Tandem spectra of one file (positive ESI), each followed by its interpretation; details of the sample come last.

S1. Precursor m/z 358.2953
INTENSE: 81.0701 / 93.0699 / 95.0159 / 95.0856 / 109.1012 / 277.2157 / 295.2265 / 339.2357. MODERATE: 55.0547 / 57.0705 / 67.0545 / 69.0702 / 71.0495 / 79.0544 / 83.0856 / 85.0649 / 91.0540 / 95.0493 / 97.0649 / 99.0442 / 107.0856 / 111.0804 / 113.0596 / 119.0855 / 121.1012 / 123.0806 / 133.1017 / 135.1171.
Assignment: C20H40NO4+; most likely C20H36O4 as [M+NH4]+. No structure assigned. Estimated probability 0.91. It comes off at 137 s.

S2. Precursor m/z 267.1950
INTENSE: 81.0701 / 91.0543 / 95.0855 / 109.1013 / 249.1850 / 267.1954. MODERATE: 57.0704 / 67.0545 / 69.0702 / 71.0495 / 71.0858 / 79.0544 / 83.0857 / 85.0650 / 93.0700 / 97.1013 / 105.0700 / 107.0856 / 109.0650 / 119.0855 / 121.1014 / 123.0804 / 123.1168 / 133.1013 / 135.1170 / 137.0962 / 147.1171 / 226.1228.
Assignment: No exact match. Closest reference: FA 18:3;O ([M+H]+ 295.2268), shifted by -28.0313 (-C2H4). 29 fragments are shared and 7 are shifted. Ion C16H27O3+, neutral C16H26O3. Reads as C2H4 fewer (chain two carbons shorter). The link is tentative. It comes off at 142 s.

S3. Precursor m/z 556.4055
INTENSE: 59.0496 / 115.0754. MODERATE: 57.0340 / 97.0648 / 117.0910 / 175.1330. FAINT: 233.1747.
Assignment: C27H58NO10+; most likely C27H54O10 as [M+NH4]+. No structure assigned. Estimated probability 0.95. It comes off at 142 s.
Possible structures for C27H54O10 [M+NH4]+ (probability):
CC(O)COC(C)COC(C)COC(C)COC(C)COC(C)COC(C)COC(C)COCC1CO1 (in silico): 0.11
CC(CO)OCC(C)OCC(C)OCC(C)OCC(C)OCC(C)OCC(C)OCC(C)OCC1CO1 (in silico): 0.03
something else: 0.86

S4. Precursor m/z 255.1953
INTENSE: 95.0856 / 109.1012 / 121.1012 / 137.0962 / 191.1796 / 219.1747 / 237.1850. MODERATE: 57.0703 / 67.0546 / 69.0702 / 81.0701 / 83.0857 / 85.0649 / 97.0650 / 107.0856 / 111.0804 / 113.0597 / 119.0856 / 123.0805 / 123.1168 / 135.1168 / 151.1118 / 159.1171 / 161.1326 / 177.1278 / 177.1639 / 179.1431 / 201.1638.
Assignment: C15H27O3+; most likely C15H26O3 as [M+H]+. No structure assigned. Estimated probability 0.87. It comes off at 144 s.

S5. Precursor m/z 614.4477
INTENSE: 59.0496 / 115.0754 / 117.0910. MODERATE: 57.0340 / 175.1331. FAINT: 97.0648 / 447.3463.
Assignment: C30H64NO11+; most likely C30H60O11 as [M+NH4]+. No structure assigned. Estimated probability 0.95. It comes off at 145 s.
Possible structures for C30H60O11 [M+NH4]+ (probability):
CC(O)COC(C)COC(C)COC(C)COC(C)COC(C)COC(C)COC(C)COC(C)COCC1CO1 (in silico): 0.16
CC(CO)OCC(C)OCC(C)OCC(C)OCC(C)OCC(C)OCC(C)OCC(C)OCC(C)OCC1CO1 (in silico): 0.06
something else: 0.78

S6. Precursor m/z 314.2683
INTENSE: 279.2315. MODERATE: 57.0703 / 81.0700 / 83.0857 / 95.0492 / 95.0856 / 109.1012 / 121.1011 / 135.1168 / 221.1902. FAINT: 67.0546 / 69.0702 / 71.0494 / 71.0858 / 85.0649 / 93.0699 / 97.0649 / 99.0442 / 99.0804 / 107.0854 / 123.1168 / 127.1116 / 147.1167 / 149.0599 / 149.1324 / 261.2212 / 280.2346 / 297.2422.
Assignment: Ion formula C18H36NO3+; adduct and structure open. Estimated probability 1.00. It comes off at 146 s.

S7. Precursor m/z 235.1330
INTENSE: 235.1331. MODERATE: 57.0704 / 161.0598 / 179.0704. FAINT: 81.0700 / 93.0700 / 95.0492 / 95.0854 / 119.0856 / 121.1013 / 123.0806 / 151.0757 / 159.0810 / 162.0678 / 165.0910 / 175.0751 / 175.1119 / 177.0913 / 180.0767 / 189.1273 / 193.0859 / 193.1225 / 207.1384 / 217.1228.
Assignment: Ion formula C14H19O3+; adduct and structure open. Estimated probability 1.00. It comes off at 146 s.

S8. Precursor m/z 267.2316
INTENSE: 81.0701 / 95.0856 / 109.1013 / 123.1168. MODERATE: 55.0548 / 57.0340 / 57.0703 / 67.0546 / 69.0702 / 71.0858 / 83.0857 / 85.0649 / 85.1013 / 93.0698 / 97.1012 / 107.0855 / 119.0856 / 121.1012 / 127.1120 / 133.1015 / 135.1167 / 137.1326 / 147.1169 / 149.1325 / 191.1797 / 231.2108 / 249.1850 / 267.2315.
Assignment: Ion formula C17H31O2+; adduct and structure open. Estimated probability 0.98. It comes off at 147 s.

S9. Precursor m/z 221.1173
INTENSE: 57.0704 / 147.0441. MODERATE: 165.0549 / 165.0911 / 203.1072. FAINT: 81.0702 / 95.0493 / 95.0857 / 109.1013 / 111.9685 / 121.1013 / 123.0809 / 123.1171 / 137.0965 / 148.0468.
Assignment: C13H17O3+; most likely C13H16O3 as [M+H]+. No structure assigned. Estimated probability 0.93. It comes off at 149 s.
Possible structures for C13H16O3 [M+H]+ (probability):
3-(3-tert-butyl-4-hydroxyphenyl)prop-2-enoic acid, CC(C)(C)c1cc(C=CC(=O)O)ccc1O: 0.47
3-(4-butoxyphenyl)prop-2-enoic acid, CCCCOc1ccc(C=CC(=O)O)cc1: 0.06
3-(5-tert-butyl-2-hydroxyphenyl)prop-2-enoic acid, CC(C)(C)c1ccc(O)c(C=CC(=O)O)c1: 0.05
3-[4-(2-methylpropoxy)phenyl]prop-2-enoic acid, CC(C)COc1ccc(C=CC(=O)O)cc1: 0.04
something else: 0.38

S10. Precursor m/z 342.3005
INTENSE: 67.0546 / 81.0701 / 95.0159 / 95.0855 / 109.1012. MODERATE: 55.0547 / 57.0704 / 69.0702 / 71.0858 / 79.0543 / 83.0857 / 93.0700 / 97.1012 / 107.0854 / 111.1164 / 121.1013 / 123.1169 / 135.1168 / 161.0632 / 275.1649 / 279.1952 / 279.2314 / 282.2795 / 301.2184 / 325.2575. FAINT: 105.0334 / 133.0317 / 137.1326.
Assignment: Ion formula C20H40NO3+; adduct and structure open. Estimated probability 0.95. It comes off at 150 s.

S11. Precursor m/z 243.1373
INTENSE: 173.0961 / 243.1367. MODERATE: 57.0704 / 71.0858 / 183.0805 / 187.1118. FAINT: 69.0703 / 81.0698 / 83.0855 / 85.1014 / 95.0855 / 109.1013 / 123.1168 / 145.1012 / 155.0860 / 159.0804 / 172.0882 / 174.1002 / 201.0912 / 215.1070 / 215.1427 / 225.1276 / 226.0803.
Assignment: Ion formula C16H19O2+; adduct and structure open. Estimated probability 0.99. It comes off at 152 s.

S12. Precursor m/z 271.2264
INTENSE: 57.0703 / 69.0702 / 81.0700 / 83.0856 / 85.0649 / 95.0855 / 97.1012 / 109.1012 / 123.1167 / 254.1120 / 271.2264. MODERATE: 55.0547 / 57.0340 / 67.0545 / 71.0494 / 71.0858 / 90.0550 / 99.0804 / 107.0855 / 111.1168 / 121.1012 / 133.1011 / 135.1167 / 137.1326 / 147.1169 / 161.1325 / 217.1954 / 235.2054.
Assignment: C16H31O3+; most likely C16H30O3 as [M+H]+. No structure assigned. Estimated probability 0.91. It comes off at 152 s.

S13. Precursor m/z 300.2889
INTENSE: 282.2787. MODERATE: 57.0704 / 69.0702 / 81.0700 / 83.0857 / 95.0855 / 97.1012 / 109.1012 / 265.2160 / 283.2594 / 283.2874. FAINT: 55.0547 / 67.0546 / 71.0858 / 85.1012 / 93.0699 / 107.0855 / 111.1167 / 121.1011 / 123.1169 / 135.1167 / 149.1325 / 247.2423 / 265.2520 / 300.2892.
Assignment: Ion formula C18H38NO2+; adduct and structure open. Estimated probability 0.99. It comes off at 153 s.

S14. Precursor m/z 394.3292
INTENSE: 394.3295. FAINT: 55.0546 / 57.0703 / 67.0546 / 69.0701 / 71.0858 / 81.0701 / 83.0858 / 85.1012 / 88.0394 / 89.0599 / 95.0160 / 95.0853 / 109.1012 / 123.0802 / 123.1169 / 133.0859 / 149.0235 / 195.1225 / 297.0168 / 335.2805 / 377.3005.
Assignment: Ion formula C22H45NNaO3+; adduct and structure open. This ion alone may not settle the call. Estimated probability 0.97. It comes off at 154 s.

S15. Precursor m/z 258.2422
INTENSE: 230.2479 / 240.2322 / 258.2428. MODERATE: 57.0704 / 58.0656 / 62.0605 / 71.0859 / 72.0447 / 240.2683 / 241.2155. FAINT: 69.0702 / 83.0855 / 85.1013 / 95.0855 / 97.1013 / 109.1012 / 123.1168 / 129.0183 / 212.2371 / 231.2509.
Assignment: C15H32NO2+; most likely C15H31NO2 as [M+H]+. No structure assigned. Estimated probability 0.89. It comes off at 155 s.
Possible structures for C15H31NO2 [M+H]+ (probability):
CCCCCCCCCCCCN(C=O)CCO (in silico): 0.20
something else: 0.80

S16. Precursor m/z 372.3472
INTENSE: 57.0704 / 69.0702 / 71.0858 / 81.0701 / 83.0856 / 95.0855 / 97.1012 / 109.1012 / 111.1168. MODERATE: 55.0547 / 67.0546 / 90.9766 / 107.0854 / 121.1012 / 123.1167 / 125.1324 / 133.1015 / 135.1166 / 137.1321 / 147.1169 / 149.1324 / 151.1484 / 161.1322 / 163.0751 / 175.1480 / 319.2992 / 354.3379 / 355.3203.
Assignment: Ion formula C22H46NO3+; adduct and structure open. Estimated probability 0.99. It comes off at 155 s.

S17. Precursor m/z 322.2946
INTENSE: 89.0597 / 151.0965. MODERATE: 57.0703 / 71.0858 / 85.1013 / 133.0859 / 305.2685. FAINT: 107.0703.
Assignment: C17H40NO4+; most likely C17H36O4 as [M+NH4]+. No structure assigned. Estimated probability 0.99. It comes off at 157 s.
Possible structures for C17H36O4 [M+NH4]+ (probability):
2-[2-(2-undecoxyethoxy)ethoxy]ethanol, CCCCCCCCCCCOCCOCCOCCO: 0.56
something else: 0.44

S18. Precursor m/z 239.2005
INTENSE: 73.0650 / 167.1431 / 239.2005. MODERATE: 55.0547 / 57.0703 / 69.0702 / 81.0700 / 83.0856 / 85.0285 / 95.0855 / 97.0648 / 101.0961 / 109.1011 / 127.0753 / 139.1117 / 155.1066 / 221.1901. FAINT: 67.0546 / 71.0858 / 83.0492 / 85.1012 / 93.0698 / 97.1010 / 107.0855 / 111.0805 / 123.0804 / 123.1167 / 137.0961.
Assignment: Ion formula C15H27O2+; adduct and structure open. Estimated probability 1.00. It comes off at 157 s.

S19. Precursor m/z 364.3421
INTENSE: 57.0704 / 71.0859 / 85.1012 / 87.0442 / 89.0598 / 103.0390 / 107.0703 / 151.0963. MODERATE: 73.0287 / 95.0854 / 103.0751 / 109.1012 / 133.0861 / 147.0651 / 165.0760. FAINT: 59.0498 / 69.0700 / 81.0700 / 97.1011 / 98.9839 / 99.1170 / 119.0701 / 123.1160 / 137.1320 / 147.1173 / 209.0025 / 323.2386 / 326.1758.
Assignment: C20H46NO4+; most likely C20H42O4 as [M+NH4]+. No structure assigned. Estimated probability 0.95. It comes off at 163 s.
Possible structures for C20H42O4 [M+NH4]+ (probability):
2-[2-(2-tetradecoxyethoxy)ethoxy]ethanol, CCCCCCCCCCCCCCOCCOCCOCCO: 0.44
something else: 0.56

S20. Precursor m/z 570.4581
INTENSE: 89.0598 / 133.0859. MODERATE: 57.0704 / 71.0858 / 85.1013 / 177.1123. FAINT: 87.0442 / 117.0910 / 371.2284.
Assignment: Level 3: related to the [M+NH4]+ ion of Polidocanol, CCCCCCCCCCCCOCCOCCOCCOCCOCCOCCOCCOCCOCCO, with -CH2O (-30.0106 Da). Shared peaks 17, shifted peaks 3. Ion C29H64NO9+, neutral C29H60O9. The scaffold is a hypothesis. It comes off at 164 s.

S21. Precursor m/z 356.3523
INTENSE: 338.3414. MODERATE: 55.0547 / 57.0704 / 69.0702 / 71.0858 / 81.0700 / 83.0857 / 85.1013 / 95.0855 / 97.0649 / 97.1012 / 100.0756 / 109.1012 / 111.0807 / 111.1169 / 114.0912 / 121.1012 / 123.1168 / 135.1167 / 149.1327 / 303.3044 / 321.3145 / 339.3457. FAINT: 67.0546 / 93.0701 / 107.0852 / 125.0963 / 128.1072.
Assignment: C22H46NO2+; most likely C22H45NO2 as [M+H]+. No structure assigned. Class: Fatty Acyls. Estimated probability 0.93. It comes off at 166 s.

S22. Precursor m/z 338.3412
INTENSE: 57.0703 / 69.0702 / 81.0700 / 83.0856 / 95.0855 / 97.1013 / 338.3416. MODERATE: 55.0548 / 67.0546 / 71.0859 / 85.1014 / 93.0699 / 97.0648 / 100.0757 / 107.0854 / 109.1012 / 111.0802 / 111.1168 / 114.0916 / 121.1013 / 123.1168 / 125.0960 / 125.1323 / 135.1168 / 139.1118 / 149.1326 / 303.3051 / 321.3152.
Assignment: Ion formula C22H44NO+; adduct and structure open. Estimated probability 1.00. May be an in-source fragment of S21. It comes off at 167 s.
